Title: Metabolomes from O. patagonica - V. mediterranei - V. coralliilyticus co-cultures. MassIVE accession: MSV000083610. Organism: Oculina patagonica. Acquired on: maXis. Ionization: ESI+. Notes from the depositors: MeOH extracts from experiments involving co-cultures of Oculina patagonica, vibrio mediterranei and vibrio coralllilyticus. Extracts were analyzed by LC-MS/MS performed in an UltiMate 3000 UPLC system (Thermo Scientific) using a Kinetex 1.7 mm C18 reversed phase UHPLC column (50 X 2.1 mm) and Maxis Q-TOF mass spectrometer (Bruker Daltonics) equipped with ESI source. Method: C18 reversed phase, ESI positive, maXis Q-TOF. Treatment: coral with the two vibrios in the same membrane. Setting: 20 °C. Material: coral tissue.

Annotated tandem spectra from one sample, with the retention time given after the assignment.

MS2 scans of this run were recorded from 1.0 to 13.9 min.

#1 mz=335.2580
179.1437:100[C12H19O+] 123.0787:45 335.2625:26 105.0707:21[C8H9+] 279.1945:19[C17H27O3+ loss of C4H8] 151.1141:18 185.0969:9 147.1148:9 215.1462:8 205.1613:8
The ion is C21H35O3+. Confidence 0.90. RT = 7.03 min

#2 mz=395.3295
211.1469:100[C16H19+] 199.1490:81[C15H19+] 157.1028:70 251.1796:64[C19H23+] 377.3151:62 195.1169:57[C15H15+] 183.1157:55[C14H15+] 213.1639:55[C16H21+] 159.1133:50 169.1004:45[C13H13+]
The ion is C28H43O+. Likely class: Steroids and steroid derivatives. Confidence 1.00. RT = 8.16 min.
Structure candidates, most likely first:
Cerevisterol, CC(C)C(C)C=CC(C)C1CCC2C3=CC(O)C4(O)CC(O)CCC4(C)C3CCC21C as [M+H-2H2O]+ (0.31)
ergosta-5,7,22,24(28)-tetraen-3beta-ol, C=C(C=CC(C)C1CCC2C3=CC=C4CC(O)CCC4(C)C3CCC21C)C(C)C as [M+H]+ (0.14)
2beta,3beta,12alpha-trihydroxyergosta-7,22-diene, CC(C)C(C)C=CC(C)C1CCC2C3=CCC4CC(O)C(O)CC4(C)C3CC(O)C21C as [M+H-2H2O]+ (0.06)
something else (0.49)

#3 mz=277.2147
121.1008:100[C9H13+] 107.0856:92[C8H11+] 105.0702:88[C8H9+] 277.2155:67[precursor] 135.1188:64 147.1164:50[C11H15+] 133.0978:43 163.1502:37 207.1342:32 117.0684:32
The ion is C18H29O2+. Confidence 1.00. RT = 6.78 min

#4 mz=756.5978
276.2680:100[C19H34N+] 277.2679:22 300.2861:22 558.5264:17[C37H68NO2+] 259.2419:16[C19H31+] 397.3535:11 576.5313:11[C37H70NO3+] 278.2791:9 738.5727:9 282.2786:9[C18H36NO+]
Ion C43H82NO9+, likely [M+H]+ of C43H81NO9; structure open. Likely class: Sphingolipids. Confidence 0.94. RT = 9.31 min

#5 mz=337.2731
207.1758:100[C14H23O+] 95.0865:33[C7H11+] 133.0922:21 107.0879:20 121.1029:19 149.1325:17[C11H17+] 250.1832:14 306.2558:11 131.0897:11 153.1230:11
The ion is C21H37O3+. Confidence 0.94. RT = 7.62 min.
Structure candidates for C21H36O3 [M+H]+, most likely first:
Pregnanetriol, CC(O)C1(O)CCC2C3CCC4CC(O)CCC4(C)C3CCC21C (0.34)
CC12CC(CO)C(O)CC1CCC1C2CCC2(C)C1CCC2(C)O (0.08)
something else (0.58)

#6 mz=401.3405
401.3392:100[precursor] 383.3298:59[C27H43O+ loss of H2O] 175.1112:54[C12H15O+] 159.1113:20 147.1141:20 211.1471:18[C16H19+] 365.3209:18[C27H41+ loss of 2 H2O] 135.0803:17[C9H11O+] 253.1974:16 271.2126:15
The ion is C27H45O2+. Likely class: Steroids and steroid derivatives. Confidence 1.00. RT = 8.20 min.
Structure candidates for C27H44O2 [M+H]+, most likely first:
alfacalcidol, C=C1C(=CC=C2CCCC3(C)C2CCC3C(C)CCCC(C)C)CC(O)CC1O (0.24)
CC(C)CCCC(C)C1CCC2C3CCC45OC4C(=O)CCC5(C)C3CCC12C (0.07)
7-Oxocholesterol, CC(C)CCCC(C)C1CCC2C3C(=O)C=C4CC(O)CCC4(C)C3CCC12C (0.04)
something else (0.65)

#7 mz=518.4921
262.2510:100[C18H32N+] 263.2559:30 280.2615:18[C18H34NO+] 250.2533:17[C17H32N+] 256.2643:8[C16H34NO+] 245.2265:6[C18H29+] 234.2226:5[C16H28N+] 281.2652:5 518.4888:3[precursor] 219.2121:3
Ion C34H64NO2+, likely [M+H-H2O]+ of C34H65NO3; structure open. Confidence 0.95. RT = 9.59 min

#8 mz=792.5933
792.5864:100[precursor] 184.0745:27 206.1725:11 625.4554:11[C36H66O6P+] 616.5503:11 161.0512:11 525.2174:11 385.1412:11 190.8945:11 248.9134:11
ether phosphatidylcholine; PC O-38:6; C46H82NO7P; [M+H]+. RT = 9.57 min

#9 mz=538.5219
264.2691:100[C18H34N+] 282.2770:32[C18H36NO+] 262.2524:19[C18H32N+] 265.2699:18 381.7979:17 318.7923:15 363.7802:13 453.1907:12 283.2776:11 535.2037:10
Head-group and chain ions give ceramide: Cer 18:1;O2/16:0, C34H67NO3, [M+H]+. RT = 9.93 min

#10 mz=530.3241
389.3046:100[C25H41O3+] 390.3138:36[C21H45NO3P+] 358.3026:32 119.0820:15 104.1093:12 231.2086:11 216.0564:9 184.0831:9 359.3102:8 95.0913:8
Lipid: LPE 22:4 (C27H48NO7P, [M+H]+). The chain is known only by its carbons and double bonds. RT = 6.24 min

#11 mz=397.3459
211.1472:100[C16H19+] 157.1014:83[C12H13+] 379.3352:83[C28H43+ loss of H2O] 159.1157:57[C12H15+] 225.1628:56[C17H21+] 183.1161:53[C14H15+] 197.1322:49[C15H17+] 253.1954:44[C19H25+] 213.1617:44 199.1482:41[C15H19+]
The ion is C28H45O+. Likely class: Steroids and steroid derivatives. Confidence 1.00. RT = 8.35 min

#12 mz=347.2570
179.1425:100[C12H19O+] 293.2101:92[C18H29O3+ loss of C4H6] 119.0843:70[C9H11+] 145.0997:56 129.0700:51[C10H9+] 329.2440:46 105.0690:45[C8H9+] 123.0780:45 107.0849:41[C8H11+] 121.1021:37[C9H13+]
The ion is C22H35O3+. Confidence 0.98. RT = 6.72 min

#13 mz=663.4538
495.2622:100[C30H40O4P+] 551.3311:48[C34H48O4P+] 496.2658:32 607.3867:31[C38H56O4P+ loss of C4H8] 439.2014:30[C26H32O4P+] 552.3234:16 608.3957:10 497.2713:9 383.1449:8 440.2121:8
The ion is C42H64O4P+. Likely class: Organic phosphoric acids and derivatives. Confidence 0.95. RT = 10.34 min

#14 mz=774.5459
774.5398:100[precursor] 361.2736:26[C23H37O3+] 184.0729:16[C5H15NO4P+] 98.1062:8 367.2149:8 184.0488:8 772.5082:7 281.2359:7 348.1781:7 370.1308:7
Level 4: C45H77NO7P+. RT = 8.91 min
